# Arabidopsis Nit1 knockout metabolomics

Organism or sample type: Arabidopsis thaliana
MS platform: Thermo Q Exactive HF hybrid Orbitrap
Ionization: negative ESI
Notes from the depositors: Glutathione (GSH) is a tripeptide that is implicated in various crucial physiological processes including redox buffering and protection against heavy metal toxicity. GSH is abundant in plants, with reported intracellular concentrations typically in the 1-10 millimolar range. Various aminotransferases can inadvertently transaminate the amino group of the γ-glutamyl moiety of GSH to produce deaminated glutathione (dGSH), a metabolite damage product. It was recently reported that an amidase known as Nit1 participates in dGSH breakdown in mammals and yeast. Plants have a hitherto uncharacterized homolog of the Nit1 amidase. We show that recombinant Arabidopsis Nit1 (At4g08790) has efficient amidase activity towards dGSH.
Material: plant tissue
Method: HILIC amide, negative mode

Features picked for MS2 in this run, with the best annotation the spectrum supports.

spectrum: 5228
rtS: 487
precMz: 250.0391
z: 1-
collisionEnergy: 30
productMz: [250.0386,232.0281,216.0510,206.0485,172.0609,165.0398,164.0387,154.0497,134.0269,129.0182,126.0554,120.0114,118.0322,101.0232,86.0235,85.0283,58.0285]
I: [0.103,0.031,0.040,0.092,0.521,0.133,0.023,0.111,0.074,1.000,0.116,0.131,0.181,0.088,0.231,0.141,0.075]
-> Ion C8H12NO6S-, likely [M-H]- of C8H13NO6S; structure open. Estimated probability 1.00.
Assigned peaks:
250.0386 = C8H12NO6S- (precursor)
206.0485 = C7H12NO4S- (CO2 lost)
172.0609 = C7H10NO4- (CH2O2S lost)
165.0398 = C5H9O6- (C3H3NS lost)
154.0497 = C7H8NO3- (CH4O3S lost)
134.0269 = C4H8NO2S- (C4H4O4 lost)
129.0182 = C5H5O4- (C3H7NO2S lost)
126.0554 = C6H8NO2- (C2H4O4S lost)
120.0114 = C3H6NO2S- (C5H6O4 lost)
118.0322 = C4H8NOS- (C4H4O5 lost)
101.0232 = C4H5O3- (C4H7NO3S lost)
86.0235 = C3H4NO2- (C5H8O4S lost)
85.0283 = C4H5O2- (C4H7NO4S lost)
58.0285 = C2H4NO- (C6H8O5S lost)
Possible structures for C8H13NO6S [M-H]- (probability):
O=C(O)CCC(NC(CS)C(=O)O)C(=O)O, p=0.15
O=C(CCC(O)C(=O)O)NC(CS)C(=O)O (in silico), p=0.12
not listed, p=0.73

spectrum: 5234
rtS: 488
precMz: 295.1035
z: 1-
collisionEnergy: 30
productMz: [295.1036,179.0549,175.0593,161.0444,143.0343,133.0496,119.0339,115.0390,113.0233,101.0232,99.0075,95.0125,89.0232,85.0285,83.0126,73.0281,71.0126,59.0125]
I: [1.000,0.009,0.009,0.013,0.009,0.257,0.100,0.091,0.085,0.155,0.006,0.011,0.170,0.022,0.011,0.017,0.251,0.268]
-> Ion C11H19O9-, likely [M-H]- of C11H20O9; structure open. Estimated probability 0.97.
Assigned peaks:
295.1036 = C11H19O9- (precursor)
161.0444 = C6H9O5- (C5H10O4 lost)
133.0496 = C5H9O4- (C6H10O5 lost)
119.0339 = C4H7O4- (C7H12O5 lost)
115.0390 = C5H7O3- (C6H12O6 lost)
113.0233 = C5H5O3- (C6H14O6 lost)
101.0232 = C4H5O3- (C7H14O6 lost)
89.0232 = C3H5O3-
85.0285 = C4H5O2-
83.0126 = C4H3O2-
73.0281 = C3H5O2-
71.0126 = C3H3O2-
59.0125 = C2H3O2-

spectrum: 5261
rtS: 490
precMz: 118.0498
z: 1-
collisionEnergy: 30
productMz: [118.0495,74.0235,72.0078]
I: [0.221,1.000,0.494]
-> [M-H]- of C4H9NO3: threonine, CC(O)C(N)C(=O)O. Estimated probability 0.93.
Assigned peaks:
118.0495 = C4H8NO3- (precursor)
74.0235 = C2H4NO2- glycinate
72.0078 = C2H2NO2- (C2H6O lost)
Possible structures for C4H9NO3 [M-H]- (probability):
threonine, CC(O)C(N)C(=O)O, p=0.93
not listed, p=0.07

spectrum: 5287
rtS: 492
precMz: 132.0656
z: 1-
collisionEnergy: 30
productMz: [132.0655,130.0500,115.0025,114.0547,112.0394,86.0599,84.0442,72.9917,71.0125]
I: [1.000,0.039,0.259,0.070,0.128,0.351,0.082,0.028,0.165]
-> Ion formula C5H10NO3-; adduct and structure open. Estimated probability 1.00.
Assigned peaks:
132.0655 = C5H10NO3- (precursor)
114.0547 = C5H8NO2- (H2O lost)
86.0599 = C4H8NO- (CH2O2 lost)
84.0442 = C4H6NO- (CH4O2 lost)
72.9917 = C2HO3- (C3H9N lost)
71.0125 = C3H3O2- (C2H7NO lost)

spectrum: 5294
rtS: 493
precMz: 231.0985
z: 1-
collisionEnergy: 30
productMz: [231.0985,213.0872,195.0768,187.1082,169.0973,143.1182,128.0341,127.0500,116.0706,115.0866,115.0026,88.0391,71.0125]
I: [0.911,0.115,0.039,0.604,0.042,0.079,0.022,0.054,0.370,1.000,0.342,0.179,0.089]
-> Ion formula C9H15N2O5-; adduct and structure open. Class: Carboxylic acids and derivatives. Estimated probability 1.00.
Assigned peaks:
231.0985 = C9H15N2O5- (precursor)
213.0872 = C9H13N2O4- (H2O lost)
187.1082 = C8H15N2O3- (CO2 lost)
169.0973 = C8H13N2O2- (CH2O3 lost)
143.1182 = C7H15N2O- (C2O4 lost)
127.0500 = C5H7N2O2- (C4H8O3 lost)
116.0706 = C5H10NO2- (C4H5NO3 lost)
115.0866 = C5H11N2O- (C4H4O4 lost)
115.0026 = C4H3O4- (C5H12N2O lost)
88.0391 = C3H6NO2- (C6H9NO3 lost)
71.0125 = C3H3O2- (C6H12N2O3 lost)
